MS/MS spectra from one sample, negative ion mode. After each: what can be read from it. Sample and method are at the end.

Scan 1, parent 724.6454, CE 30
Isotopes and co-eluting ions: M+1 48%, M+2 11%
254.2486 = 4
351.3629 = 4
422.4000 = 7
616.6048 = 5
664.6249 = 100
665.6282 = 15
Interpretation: Ion formula C44H86NO6-; adduct and structure open. tR 18.7 min.
Peak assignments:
254.2486: C16H32NO-
351.3629: C24H47O-
422.4000: C27H52NO2-
616.6048: C41H78NO2- (loss of C3H8O4)
664.6249: C42H82NO4- (loss of C2H4O2)

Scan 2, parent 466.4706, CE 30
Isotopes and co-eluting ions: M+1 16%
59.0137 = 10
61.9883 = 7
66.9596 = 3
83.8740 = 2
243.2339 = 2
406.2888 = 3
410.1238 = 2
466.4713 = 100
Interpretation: No confident match or formula. tR 18.9 min.

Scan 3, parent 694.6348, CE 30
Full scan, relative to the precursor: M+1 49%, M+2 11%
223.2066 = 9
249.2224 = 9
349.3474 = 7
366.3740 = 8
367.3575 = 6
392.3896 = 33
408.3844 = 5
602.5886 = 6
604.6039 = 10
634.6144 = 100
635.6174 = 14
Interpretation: Tentative: Cer 41:1;O2 (C41H81NO3, [M+CH3COO]-). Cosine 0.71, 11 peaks. tR 18.7 min.
Peak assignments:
223.2066: C15H27O-
249.2224: C17H29O-
366.3740: C24H48NO-
367.3575: C24H47O2-
392.3896: C26H50NO-
604.6039: C40H78NO2- (loss of C3H6O3)
634.6144: C41H80NO3- (loss of C2H4O2)

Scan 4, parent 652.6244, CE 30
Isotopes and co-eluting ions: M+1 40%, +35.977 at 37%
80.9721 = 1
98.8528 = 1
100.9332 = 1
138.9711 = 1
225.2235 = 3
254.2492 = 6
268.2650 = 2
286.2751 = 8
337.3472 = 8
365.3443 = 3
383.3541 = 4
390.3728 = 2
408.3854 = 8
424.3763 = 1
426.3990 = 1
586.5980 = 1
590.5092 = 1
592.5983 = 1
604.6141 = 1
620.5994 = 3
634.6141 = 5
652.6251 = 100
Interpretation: C41H82NO4-; most likely C41H83NO4 as [M-H]-. No structure assigned. tR 18.7 min.
Peak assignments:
254.2492: C16H32NO-
268.2650: C17H34NO-
286.2751: C17H36NO2-
337.3472: C23H45O-
408.3854: C26H50NO2-
620.5994: C40H78NO3- (loss of CH4O)
634.6141: C41H80NO3- (loss of H2O)
652.6251: precursor

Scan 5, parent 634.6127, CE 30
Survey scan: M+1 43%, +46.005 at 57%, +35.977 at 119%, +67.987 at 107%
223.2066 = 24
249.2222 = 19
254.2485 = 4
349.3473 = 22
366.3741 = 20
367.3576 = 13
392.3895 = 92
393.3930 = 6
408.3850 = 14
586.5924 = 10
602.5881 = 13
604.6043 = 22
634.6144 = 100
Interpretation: Ion formula C41H80NO3-; adduct and structure open. Likely class: Sphingolipids. tR 18.7 min.
Peak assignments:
223.2066: C15H27O-
249.2222: C17H29O-
254.2485: C16H32NO-
349.3473: C24H45O-
366.3741: C24H48NO-
367.3576: C24H47O2-
392.3895: C26H50NO-
408.3850: C26H50NO2-
586.5924: C40H76NO- (loss of CH4O2)
602.5881: C40H76NO2- (loss of CH4O)
604.6043: C40H78NO2- (loss of CH2O)
634.6144: precursor

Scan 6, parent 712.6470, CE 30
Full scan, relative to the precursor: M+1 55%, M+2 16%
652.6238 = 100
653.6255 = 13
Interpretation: C43H86NO6-; most likely C41H83NO4 as [M+CH3COO]-. No structure assigned. tR 18.5 min.
Peak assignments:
652.6238: C41H82NO4- (loss of C2H4O2)

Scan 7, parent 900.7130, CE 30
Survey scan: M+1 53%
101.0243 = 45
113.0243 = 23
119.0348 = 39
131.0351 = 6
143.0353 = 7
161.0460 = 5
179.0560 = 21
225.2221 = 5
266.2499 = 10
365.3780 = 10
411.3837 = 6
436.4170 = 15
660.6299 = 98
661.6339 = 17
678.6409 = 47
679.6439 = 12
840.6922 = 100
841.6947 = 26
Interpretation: C51H98NO11-; most likely C49H95NO9 as [M+CH3COO]-. No structure assigned. Likely class: Sphingolipids. tR 18.4 min.
Peak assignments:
101.0243: C4H5O3-
113.0243: C5H5O3-
119.0348: C4H7O4-
131.0351: C5H7O4-
143.0353: C6H7O4-
161.0460: C6H9O5-
179.0560: C6H11O6-
225.2221: C15H29O-
365.3780: C25H49O-
411.3837: C26H51O3-
436.4170: C28H54NO2-
660.6299: C43H82NO3-
678.6409: C43H84NO4-
840.6922: C49H94NO9- (loss of C2H4O2)

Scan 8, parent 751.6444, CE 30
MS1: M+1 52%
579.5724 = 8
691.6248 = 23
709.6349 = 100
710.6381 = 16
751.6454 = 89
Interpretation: Ion formula C46H87O7-; adduct and structure open. tR 18.2 min.
Peak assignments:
579.5724: C38H75O3- (loss of C8H12O4)
691.6248: C44H83O5- (loss of C2H4O2)
709.6349: C44H85O6- (loss of C2H2O)
751.6454: precursor

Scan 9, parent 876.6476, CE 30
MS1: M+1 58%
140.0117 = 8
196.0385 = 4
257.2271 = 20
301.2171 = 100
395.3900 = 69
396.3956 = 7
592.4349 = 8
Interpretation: phosphatidylethanolamine; PE 20:5_26:0; C51H92NO8P; [M-H]-. tR 18.6 min.
Peak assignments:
140.0117: C2H7NO4P-
196.0385: C5H11NO5P-
257.2271: C19H29-
301.2171: C20H29O2-
395.3900: C26H51O2-
592.4349: C31H63NO7P-

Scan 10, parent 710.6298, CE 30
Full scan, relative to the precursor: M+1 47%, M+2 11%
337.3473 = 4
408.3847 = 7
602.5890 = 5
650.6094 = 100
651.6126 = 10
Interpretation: Ion formula C43H84NO6-; adduct and structure open. tR 18.3 min.
Peak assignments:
337.3473: C23H45O-
408.3847: C26H50NO2-
602.5890: C40H76NO2- (loss of C3H8O4)
650.6094: C41H80NO4- (loss of C2H4O2)

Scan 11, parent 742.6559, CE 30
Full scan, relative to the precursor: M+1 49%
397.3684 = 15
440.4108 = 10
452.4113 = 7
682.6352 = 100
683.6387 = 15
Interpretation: [M+CH3COO]- of Cer 42:0;O4, C42H85NO5. tR 18.4 min.
Peak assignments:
397.3684: C25H49O3-
440.4108: C27H54NO3-
452.4113: C28H54NO3-
682.6352: C42H84NO5- (loss of C2H4O2)

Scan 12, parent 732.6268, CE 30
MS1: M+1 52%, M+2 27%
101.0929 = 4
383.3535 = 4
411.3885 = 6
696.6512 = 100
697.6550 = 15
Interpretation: C43H87ClNO5-; most likely C43H87NO5 as [M+Cl]-. No structure assigned. Likely class: Sphingolipids. tR 18.8 min.
Peak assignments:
383.3535: C24H47O3-
696.6512: C43H86NO5- (loss of HCl)

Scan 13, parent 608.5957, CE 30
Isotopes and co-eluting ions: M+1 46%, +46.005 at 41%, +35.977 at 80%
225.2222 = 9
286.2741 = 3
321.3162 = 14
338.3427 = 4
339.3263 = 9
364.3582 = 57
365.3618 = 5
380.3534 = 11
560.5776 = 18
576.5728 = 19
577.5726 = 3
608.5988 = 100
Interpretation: Ion formula C39H78NO3-; adduct and structure open. tR 18.2 min.
Peak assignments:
225.2222: C15H29O-
286.2741: C17H36NO2-
321.3162: C22H41O-
338.3427: C22H44NO-
339.3263: C22H43O2-
364.3582: C24H46NO-
380.3534: C24H46NO2-
560.5776: C38H74NO- (loss of CH4O2)
576.5728: C38H74NO2- (loss of CH4O)
608.5988: precursor

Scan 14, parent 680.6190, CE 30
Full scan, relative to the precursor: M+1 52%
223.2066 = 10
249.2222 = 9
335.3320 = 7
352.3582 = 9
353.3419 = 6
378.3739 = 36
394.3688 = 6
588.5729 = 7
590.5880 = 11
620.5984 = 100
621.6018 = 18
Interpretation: Ion formula C42H82NO5-; adduct and structure open. tR 18.3 min.
Peak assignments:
223.2066: C15H27O-
249.2222: C17H29O-
335.3320: C23H43O-
352.3582: C23H46NO-
353.3419: C23H45O2-
378.3739: C25H48NO-
394.3688: C25H48NO2-
588.5729: C39H74NO2- (loss of C3H8O3)
590.5880: C39H76NO2- (loss of C3H6O3)
620.5984: C40H78NO3- (loss of C2H4O2)

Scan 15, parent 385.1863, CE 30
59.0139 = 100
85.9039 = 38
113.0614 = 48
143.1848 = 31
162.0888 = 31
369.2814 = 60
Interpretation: Ion formula C19H29O8-; adduct and structure open. This ion alone may not settle the call. tR 18.5 min.
Peak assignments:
59.0139: C2H3O2-
113.0614: C6H9O2-

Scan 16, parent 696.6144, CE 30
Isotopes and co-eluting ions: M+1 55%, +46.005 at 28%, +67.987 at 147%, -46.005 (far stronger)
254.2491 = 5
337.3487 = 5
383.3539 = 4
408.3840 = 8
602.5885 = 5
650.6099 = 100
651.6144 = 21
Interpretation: Ion formula C42H82NO6-; adduct and structure open. tR 18.3 min.
Peak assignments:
254.2491: C16H32NO-
383.3539: C24H47O3-
408.3840: C26H50NO2-
602.5885: C40H76NO2- (loss of C2H6O4)
650.6099: C41H80NO4- (loss of CH2O2)

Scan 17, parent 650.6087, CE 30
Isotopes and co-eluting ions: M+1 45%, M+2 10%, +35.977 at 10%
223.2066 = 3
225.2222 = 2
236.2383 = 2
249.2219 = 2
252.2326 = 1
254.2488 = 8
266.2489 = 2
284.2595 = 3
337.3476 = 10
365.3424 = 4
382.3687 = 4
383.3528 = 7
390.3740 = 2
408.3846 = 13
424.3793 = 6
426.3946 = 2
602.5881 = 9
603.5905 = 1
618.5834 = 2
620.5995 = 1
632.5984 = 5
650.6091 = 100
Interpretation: Ion formula C41H80NO4-; adduct and structure open. tR 18.3 min.
Peak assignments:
223.2066: C15H27O-
225.2222: C15H29O-
236.2383: C16H30N-
249.2219: C17H29O-
252.2326: C16H30NO-
254.2488: C16H32NO-
266.2489: C17H32NO-
284.2595: C17H34NO2-
337.3476: C23H45O-
365.3424: C24H45O2-
382.3687: C24H48NO2-
383.3528: C24H47O3-
390.3740: C26H48NO-
408.3846: C26H50NO2-
424.3793: C26H50NO3-
426.3946: C26H52NO3-
602.5881: C40H76NO2- (loss of CH4O2)
618.5834: C40H76NO3- (loss of CH4O)
620.5995: C40H78NO3- (loss of CH2O)
632.5984: C41H78NO3- (loss of H2O)
650.6091: precursor

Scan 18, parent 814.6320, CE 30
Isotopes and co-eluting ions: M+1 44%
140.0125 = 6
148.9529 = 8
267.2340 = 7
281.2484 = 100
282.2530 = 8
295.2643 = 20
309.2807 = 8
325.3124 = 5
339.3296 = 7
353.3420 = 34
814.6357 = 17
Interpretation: Head-group and chain ions give phosphatidylethanolamine: PE 18:1_23:0, C46H90NO8P, [M-H]-. tR 18.6 min.
Peak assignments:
140.0125: C2H7NO4P-
281.2484: C18H33O2-
295.2643: C19H35O2-
309.2807: C20H37O2-
353.3420: C23H45O2-
814.6357: precursor

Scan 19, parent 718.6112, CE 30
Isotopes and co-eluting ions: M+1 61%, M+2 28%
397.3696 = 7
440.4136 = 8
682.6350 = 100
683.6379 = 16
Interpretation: [M+Cl]- of Cer 42:0;O4, C42H85NO5. tR 18.4 min.
Peak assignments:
397.3696: C25H49O3-
682.6350: C42H84NO5- (loss of HCl)

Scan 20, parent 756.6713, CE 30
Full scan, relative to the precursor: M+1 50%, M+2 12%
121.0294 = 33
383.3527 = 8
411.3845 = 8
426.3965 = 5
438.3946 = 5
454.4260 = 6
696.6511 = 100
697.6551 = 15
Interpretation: C45H90NO7-; most likely C43H87NO5 as [M+CH3COO]-. No structure assigned. tR 18.8 min.
Peak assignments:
121.0294: C7H5O2-
383.3527: C24H47O3-
411.3845: C26H51O3-
438.3946: C27H52NO3-
454.4260: C28H56NO3-
696.6511: C43H86NO5- (loss of C2H4O2)

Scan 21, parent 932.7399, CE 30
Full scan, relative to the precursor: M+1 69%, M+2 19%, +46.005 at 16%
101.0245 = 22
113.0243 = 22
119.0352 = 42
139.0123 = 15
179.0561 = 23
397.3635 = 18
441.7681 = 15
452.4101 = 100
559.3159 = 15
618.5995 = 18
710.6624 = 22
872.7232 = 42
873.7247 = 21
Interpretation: C52H102NO12-; most likely C50H99NO10 as [M+CH3COO]-. No structure assigned. tR 18.5 min.
Peak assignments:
101.0245: C4H5O3-
113.0243: C5H5O3-
119.0352: C4H7O4-
179.0561: C6H11O6-
452.4101: C28H54NO3-

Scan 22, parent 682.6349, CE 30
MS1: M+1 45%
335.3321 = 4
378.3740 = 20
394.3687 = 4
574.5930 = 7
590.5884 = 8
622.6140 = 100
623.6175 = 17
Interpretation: [M+CH3COO]- of Cer 40:0;O2, C40H81NO3. tR 18.7 min.
Peak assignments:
335.3321: C23H43O-
378.3740: C25H48NO-
394.3687: C25H48NO2-
574.5930: C39H76NO- (loss of C3H8O4)
590.5884: C39H76NO2- (loss of C3H8O3)
622.6140: C40H80NO3- (loss of C2H4O2)

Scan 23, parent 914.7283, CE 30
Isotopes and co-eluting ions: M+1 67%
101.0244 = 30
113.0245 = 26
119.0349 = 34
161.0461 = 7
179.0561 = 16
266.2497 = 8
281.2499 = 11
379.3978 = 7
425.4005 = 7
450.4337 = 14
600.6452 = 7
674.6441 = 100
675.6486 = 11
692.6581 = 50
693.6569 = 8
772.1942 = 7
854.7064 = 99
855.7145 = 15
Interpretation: C52H100NO11-; most likely C50H97NO9 as [M+CH3COO]-. No structure assigned. tR 18.6 min.
Peak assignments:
101.0244: C4H5O3-
113.0245: C5H5O3-
119.0349: C4H7O4-
161.0461: C6H9O5-
179.0561: C6H11O6-
266.2497: C17H32NO-
425.4005: C27H53O3-
600.6452: C42H82N-
674.6441: C44H84NO3-
854.7064: C50H96NO9- (loss of C2H4O2)

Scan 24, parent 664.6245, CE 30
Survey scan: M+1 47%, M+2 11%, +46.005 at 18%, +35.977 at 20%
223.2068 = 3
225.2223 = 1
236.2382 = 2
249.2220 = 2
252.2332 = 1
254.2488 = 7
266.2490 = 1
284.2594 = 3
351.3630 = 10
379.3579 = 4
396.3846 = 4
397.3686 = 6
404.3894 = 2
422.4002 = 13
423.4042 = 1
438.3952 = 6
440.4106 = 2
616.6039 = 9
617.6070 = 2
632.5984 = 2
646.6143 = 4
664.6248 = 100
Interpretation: Ion formula C42H82NO4-; adduct and structure open. tR 18.5 min.
Peak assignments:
223.2068: C15H27O-
225.2223: C15H29O-
236.2382: C16H30N-
249.2220: C17H29O-
252.2332: C16H30NO-
254.2488: C16H32NO-
266.2490: C17H32NO-
284.2594: C17H34NO2-
351.3630: C24H47O-
379.3579: C25H47O2-
396.3846: C25H50NO2-
397.3686: C25H49O3-
404.3894: C27H50NO-
422.4002: C27H52NO2-
438.3952: C27H52NO3-
440.4106: C27H54NO3-
616.6039: C41H78NO2- (loss of CH4O2)
632.5984: C41H78NO3- (loss of CH4O)
646.6143: C42H80NO3- (loss of H2O)
664.6248: precursor

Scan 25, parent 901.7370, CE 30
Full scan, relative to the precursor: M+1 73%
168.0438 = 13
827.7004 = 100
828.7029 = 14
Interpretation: [M+CH3COO]- of SM 44:1;O2, C49H99N2O6P. tR 18.7 min.
Peak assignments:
168.0438: C4H11NO4P-
827.7004: C48H96N2O6P- (loss of C3H6O2)

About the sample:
Species: Caenorhabditis elegans
MS platform: Thermo Orbitrap ID-X Tribrid
Material: whole worms (day 1 adults)
Genotype: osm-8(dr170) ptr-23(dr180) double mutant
Medium: NGM plates with OP50, 51 mM NaCl
Time: day 1 adult
Method: negative mode lipidomics, C18
Run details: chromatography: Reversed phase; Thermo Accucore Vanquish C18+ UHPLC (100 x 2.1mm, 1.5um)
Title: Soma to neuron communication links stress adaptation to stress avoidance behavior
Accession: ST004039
